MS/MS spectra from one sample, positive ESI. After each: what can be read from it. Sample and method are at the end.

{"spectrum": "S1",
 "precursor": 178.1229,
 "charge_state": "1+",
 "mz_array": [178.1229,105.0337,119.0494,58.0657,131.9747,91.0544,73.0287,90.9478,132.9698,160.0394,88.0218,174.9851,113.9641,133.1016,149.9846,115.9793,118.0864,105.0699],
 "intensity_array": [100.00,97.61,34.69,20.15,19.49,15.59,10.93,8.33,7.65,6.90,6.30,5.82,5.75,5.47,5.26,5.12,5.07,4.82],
 "assignment": ["precursor","C7H5O+ (loss of C4H11N)","C8H7O+ (loss of C3H9N)","C3H8N+ (loss of C8H8O)","","C7H7+ (loss of C4H9NO)","","","","","","","","C10H13+ (loss of CH3NO)","","","","C8H9+ (loss of C3H7NO)"]}
The ion is C11H16NO+. May be an in-source fragment. Estimated probability 0.98. Eluted at 7 s.

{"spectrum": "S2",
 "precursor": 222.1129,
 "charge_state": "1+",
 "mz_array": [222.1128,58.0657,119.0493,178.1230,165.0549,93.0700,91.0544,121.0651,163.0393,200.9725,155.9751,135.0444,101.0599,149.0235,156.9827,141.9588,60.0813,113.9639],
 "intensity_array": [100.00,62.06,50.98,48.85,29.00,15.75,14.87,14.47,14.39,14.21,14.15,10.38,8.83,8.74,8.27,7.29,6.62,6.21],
 "assignment": ["precursor","C3H8N+ (loss of C9H8O3)","C8H7O+ (loss of C4H9NO2)","C11H16NO+ (loss of CO2)","C9H9O3+ (loss of C3H7N)","C7H9+ (loss of C5H7NO3)","C7H7+ (loss of C5H9NO3)","C8H9O+ (loss of C4H7NO2)","C9H7O3+ (loss of C3H9N)","","","C8H7O2+ (loss of C4H9NO)","C5H9O2+ (loss of C7H7NO)","C8H5O3+ (loss of C4H11N)","","","C3H10N+ (loss of C9H6O3)",""]}
The ion is C12H16NO3+. Estimated probability 1.00. Eluted at 8 s.

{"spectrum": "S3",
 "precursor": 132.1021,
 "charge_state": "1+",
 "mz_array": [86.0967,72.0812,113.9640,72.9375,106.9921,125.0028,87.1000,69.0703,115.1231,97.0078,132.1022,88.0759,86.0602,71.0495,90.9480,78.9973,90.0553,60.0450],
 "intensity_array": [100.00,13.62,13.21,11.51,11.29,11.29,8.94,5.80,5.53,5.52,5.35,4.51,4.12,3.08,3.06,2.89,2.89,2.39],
 "assignment": ["C5H12N+ (loss of CH2O2)","C4H10N+ (loss of C2H4O2)","","","","","","C5H9+ (loss of CH5NO2)","","","precursor","C4H10NO+ (loss of C2H4O)","C4H8NO+ (loss of C2H6O)","","","","",""]}
C6H14NO2+; most likely C6H13NO2 as [M+H]+. No structure assigned. Likely class: Carboxylic acids and derivatives. Estimated probability 0.97. Eluted at 8 s.
Structure candidates for C6H13NO2 [M+H]+, most likely first: Leucine, CC(C)CC(N)C(=O)O (14%) | Isoleucine, CCC(C)C(N)C(=O)O (12%) | Norleucine, CCCCC(N)C(=O)O (5%) | none of these (69%)

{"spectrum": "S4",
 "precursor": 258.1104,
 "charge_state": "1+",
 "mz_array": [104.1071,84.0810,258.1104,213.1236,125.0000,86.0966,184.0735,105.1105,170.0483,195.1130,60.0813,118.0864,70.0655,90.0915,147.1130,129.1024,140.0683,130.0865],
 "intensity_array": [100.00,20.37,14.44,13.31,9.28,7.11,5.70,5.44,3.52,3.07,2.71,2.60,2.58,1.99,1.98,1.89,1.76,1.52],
 "assignment": ["C5H14NO+ (loss of C3H7O5P)","","precursor","","C2H6O4P+ (loss of C6H15NO2)","C5H12N+ (loss of C3H9O6P)","C5H15NO4P+ (loss of C3H6O2)","","","","C3H10N+ (loss of C5H11O6P)","","","","","","",""]}
Tentative: Glycero-3-phosphocholine (C8H21NO6P, [M]+), C[N+](C)(C)CCOP(=O)(O)OCC(O)CO, or a close isomer. Compound class: Lipids and lipid-like molecules > Glycerophospholipids. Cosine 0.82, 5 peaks. Eluted at 15 s.

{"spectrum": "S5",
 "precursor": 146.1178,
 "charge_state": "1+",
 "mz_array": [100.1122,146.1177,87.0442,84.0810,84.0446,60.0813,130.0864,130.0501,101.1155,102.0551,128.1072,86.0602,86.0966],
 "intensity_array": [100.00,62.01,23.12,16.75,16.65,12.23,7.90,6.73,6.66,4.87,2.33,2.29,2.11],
 "assignment": ["C6H14N+ (loss of CH2O2)","precursor","C4H7O2+ (loss of C3H9N)","C5H10N+ (loss of C2H6O2)","C4H6NO+ (loss of C3H10O)","C3H10N+ (loss of C4H6O2)","C6H12NO2+ (loss of CH4)","","","C4H8NO2+ (loss of C3H8)","","",""]}
The ion is C7H16NO2+. Likely class: Carboxylic acids and derivatives. Estimated probability 1.00. Eluted at 16 s.

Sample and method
Sample origin: Mus musculus
Instrument: Q Exactive
Material: feces
Method: C18 positive mode DDA Q Exactive
Dataset: Maternal Infant Mouse Antibiotics
